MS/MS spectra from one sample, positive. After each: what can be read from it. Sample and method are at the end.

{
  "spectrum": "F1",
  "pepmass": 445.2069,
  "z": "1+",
  "ms2": {"59.050": [5, "C3H7O+"],"79.055": 4,"85.029": [5, "C4H5O2+"],"95.050": [5, "C6H7O+"],"107.049": [39, "C7H7O+"],"109.029": [21, "C6H5O2+"],"109.065": 4,"121.065": 4,"123.044": 4,"125.023": [8, "C6H5O3+"],"125.060": [6, "C7H9O2+"],"127.039": 3,"139.039": [11, "C7H7O3+"],"149.060": [19, "C9H9O2+"],"151.039": [21, "C8H7O3+"],"159.044": 3,"165.055": [38, "C9H9O3+"],"167.070": [7, "C9H11O3+"],"177.055": [100, "C10H9O3+"],"181.086": [6, "C10H13O3+"],"181.122": [5, "C11H17O2+"],"195.065": [22, "C10H11O4+"],"207.102": [23, "C12H15O3+"],"209.081": [38, "C11H13O4+"],"209.117": 3,"213.112": [4, "C11H17O4+"],"251.128": [14, "C14H19O4+ (C7H14O6 lost)"],"265.143": 2}
}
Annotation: The ion is C21H33O10+. Estimated probability 1.00. Retention time: 435 s.

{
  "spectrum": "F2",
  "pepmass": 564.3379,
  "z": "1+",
  "ms2": {"107.049": [39, "C7H7O+"],"109.029": [9, "C6H5O2+"],"109.065": 4,"125.023": 3,"125.060": 3,"139.039": [7, "C7H7O3+"],"149.060": [7, "C9H9O2+"],"151.039": [13, "C8H7O3+"],"159.045": 3,"165.055": [35, "C9H9O3+"],"167.071": [7, "C9H11O3+"],"177.055": [86, "C10H9O3+"],"181.086": [6, "C10H13O3+"],"181.123": [11, "C11H17O2+"],"183.066": 3,"191.071": 3,"195.065": [22, "C10H11O4+"],"207.102": [25, "C12H15O3+"],"209.081": [100, "C11H13O4+"],"209.116": 4,"213.113": [10, "C11H17O4+"],"251.128": [41, "C14H19O4+"],"265.143": [9, "C15H21O4+"],"283.154": [11, "C15H23O5+"],"377.894": 2,"462.209": 5,"549.188": 3}
}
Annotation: Likely formula C27H46O11 ([M+NH4]+, ion C27H50NO11+). Estimated probability 0.96. Retention time: 436 s.
Structure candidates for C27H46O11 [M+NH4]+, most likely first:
- C=CC1C(OC2OC(CO)C(O)C(O)C2O)OC=C(C(=O)OC)C1CC(OCCCC)OCCCCCC (in silico) (0.13)
- something else (0.87)

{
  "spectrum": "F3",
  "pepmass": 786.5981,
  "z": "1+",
  "ms2": {"125.000": 2,"184.073": [100, "C5H15NO4P+"],"185.077": 4,"186.078": 2,"281.128": 62,"282.132": 35,"712.284": 10,"768.346": 2,"786.599": [15, "precursor"]}
}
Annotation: [M+H]+ of PC 36:2, C44H84NO8P (rule-based lipid annotation). Retention time: 443 s.

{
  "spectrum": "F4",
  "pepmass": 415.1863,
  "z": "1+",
  "ms2": {"119.086": [13, "C9H11+"],"135.044": [13, "C8H7O2+"],"144.081": [20, "C10H10N+"],"156.081": [9, "C11H10N+"],"163.039": [24, "C9H7O3+"],"169.050": [18, "C8H9O4+"],"169.089": [24, "C12H11N+•"],"171.092": [8, "C11H11N2+"],"189.102": [14, "C11H13N2O+"],"195.065": [11, "C10H11O4+"],"199.087": [29, "C12H11N2O+"],"201.103": [8, "C12H13N2O+"],"214.110": [10, "C13H14N2O+•"],"215.118": [11, "C13H15N2O+"],"260.107": 12,"266.117": [9, "C17H16NO2+ (C5H11NO4 lost)"],"278.117": [13, "C18H16NO2+ (C4H11NO4 lost)"],"288.102": [100, "C19H14NO2+ (C3H13NO4 lost)"],"305.128": [10, "C19H17N2O2+ (C3H10O4 lost)"],"306.112": [39, "C19H16NO3+ (C3H11NO3 lost)"],"309.123": [13, "C18H17N2O3+ (C4H10O3 lost)"],"320.128": [13, "C20H18NO3+ (C2H9NO3 lost)"],"323.139": [20, "C19H19N2O3+ (C3H8O3 lost)"],"333.123": [56, "C20H17N2O3+ (C2H10O3 lost)"],"338.139": [29, "C20H20NO4+ (C2H7NO2 lost)"],"351.134": [46, "C20H19N2O4+ (C2H8O2 lost)"],"365.150": [31, "C21H21N2O4+ (CH6O2 lost)"],"383.160": [34, "C21H23N2O5+ (CH4O lost)"]}
}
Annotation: Likely formula C22H26N2O6 ([M+H]+, ion C22H27N2O6+). Estimated probability 0.98. Retention time: 449 s.

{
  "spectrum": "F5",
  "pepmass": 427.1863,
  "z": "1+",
  "ms2": {"59.050": 3,"96.081": [7, "C6H10N+"],"106.066": 2,"108.081": [5, "C7H10N+"],"130.065": [11, "C9H8N+"],"156.080": 4,"168.081": 2,"188.071": [15, "C11H10NO2+"],"192.102": [6, "C11H14NO2+"],"214.086": [8, "C13H12NO2+"],"220.112": [8, "C16H14N+"],"249.138": 3,"265.133": [8, "C17H17N2O+ (C6H10O5 lost)"],"266.102": [6, "C13H16NO5+ (C10H11NO lost)"],"267.113": [12, "C16H15N2O2+ (C7H12O4 lost)"],"293.128": [47, "C18H17N2O2+ (C5H10O4 lost)"],"295.144": [46, "C18H19N2O2+ (C5H8O4 lost)"],"298.128": [9, "C14H20NO6+ (C9H7N lost)"],"311.139": [32, "C18H19N2O3+ (C5H8O3 lost)"],"325.155": [4, "C19H21N2O3+ (C4H6O3 lost)"],"351.171": 3,"363.134": [9, "C21H19N2O4+ (C2H8O2 lost)"],"367.165": [15, "C21H23N2O4+ (C2H4O2 lost)"],"369.143": 2,"377.149": [5, "C22H21N2O4+ (CH6O2 lost)"],"395.160": [100, "C22H23N2O5+ (CH4O lost)"],"409.175": [6, "C23H25N2O5+ (H2O lost)"],"427.186": [30, "precursor"]}
}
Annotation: Likely formula C23H26N2O6 ([M+H]+, ion C23H27N2O6+). Estimated probability 0.96. Retention time: 455 s.
Structure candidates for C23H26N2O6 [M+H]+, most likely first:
- CC=C1CN2C(C(=O)O)Cc3c([nH]c4ccccc34)C2CC1C(C(=O)OC)C(=O)OC (in silico) (0.11)
- something else (0.89)

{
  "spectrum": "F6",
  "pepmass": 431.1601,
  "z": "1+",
  "ms2": {"165.091": [3, "C10H13O2+"],"166.095": 2,"185.071": 1,"193.013": [4, "C9H5O5+"],"207.029": [3, "C10H7O5+"],"330.099": 1,"343.071": [18, "C20H11N2O4+ (C5H12O lost)"],"357.087": [63, "C21H13N2O4+ (C4H10O lost)"],"375.098": [13, "C21H15N2O5+ (C4H8 lost)"],"399.134": [20, "C24H19N2O4+ (CH4O lost)"],"431.160": [100, "precursor"]}
}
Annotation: The ion is C25H23N2O5+. Estimated probability 0.94. Retention time: 478 s.

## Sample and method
Sample origin: Phyla scaberrima
MS platform: Orbitrap Fusion
Material: leaf
Setting: botanical garden, adult live plants
Study: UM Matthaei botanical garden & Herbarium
Keywords: Plant peptides
Repository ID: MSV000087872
